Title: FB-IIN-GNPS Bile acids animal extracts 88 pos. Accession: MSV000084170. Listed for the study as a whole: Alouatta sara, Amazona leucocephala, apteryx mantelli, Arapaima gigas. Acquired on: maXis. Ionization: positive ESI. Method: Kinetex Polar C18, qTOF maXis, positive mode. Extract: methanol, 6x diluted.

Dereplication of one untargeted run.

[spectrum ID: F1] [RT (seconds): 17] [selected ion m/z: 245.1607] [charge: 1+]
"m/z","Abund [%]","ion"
"112.0754","33","C6H10NO+"
"114.0914","29","C6H12NO+"
"115.0870","31","C5H11N2O+"
"116.0706","49","C5H10NO2+"
"133.0969","15","C5H13N2O2+"
"140.0670","21",""
"157.0969","17","C7H13N2O2+"
"158.0810","100","C7H12NO3+"
"158.1284","26","C7H16N3O+"
"172.1084","41","C7H14N3O2+"
"175.1081","12","C7H15N2O3+"
"203.1469","34",""
"214.1194","19",""
"245.1611","17","C10H21N4O3+ precursor"
ID: Ion C10H21N4O3+, likely [M+H]+ of C10H20N4O3; structure open.
Possible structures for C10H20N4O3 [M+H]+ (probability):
  17% CN=C(NC)NCCCC(NC(C)=O)C(=O)O (in silico)
  83% something else

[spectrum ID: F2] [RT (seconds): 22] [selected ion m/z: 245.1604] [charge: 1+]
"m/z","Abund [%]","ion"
"112.0752","24","C6H10NO+"
"113.0344","12","C4H5N2O2+"
"114.0915","29","C6H12NO+"
"115.0872","23","C5H11N2O+"
"116.0706","64","C5H10NO2+"
"157.0963","12","C7H13N2O2+"
"158.0805","100","C7H12NO3+"
"158.1299","32",""
"159.0827","14",""
"172.1058","34",""
"175.1074","7","C7H15N2O3+"
"203.1506","43","C8H19N4O2+"
"214.1112","8",""
"245.1605","50","C10H21N4O3+ precursor"
ID: Ion C10H21N4O3+, likely [M+H]+ of C10H20N4O3; structure open.
Possible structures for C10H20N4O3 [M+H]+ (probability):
  17% CN=C(NC)NCCCC(NC(C)=O)C(=O)O (in silico)
  83% something else

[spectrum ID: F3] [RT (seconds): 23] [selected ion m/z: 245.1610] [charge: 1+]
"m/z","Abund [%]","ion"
"99.0446","7","C5H7O2+"
"114.0931","15",""
"115.0862","19","C5H11N2O+"
"116.0704","56","C5H10NO2+"
"133.0999","7",""
"141.0487","6",""
"157.0950","9",""
"158.0803","100","C7H12NO3+"
"158.1275","26",""
"172.1073","40","C7H14N3O2+"
"175.1088","19",""
"203.1509","30",""
"214.1196","18",""
"245.1600","48","C10H21N4O3+ precursor"
ID: Ion C10H21N4O3+, likely [M+H]+ of C10H20N4O3; structure open.
Possible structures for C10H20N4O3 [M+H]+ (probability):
  17% CN=C(NC)NCCCC(NC(C)=O)C(=O)O (in silico)
  83% something else
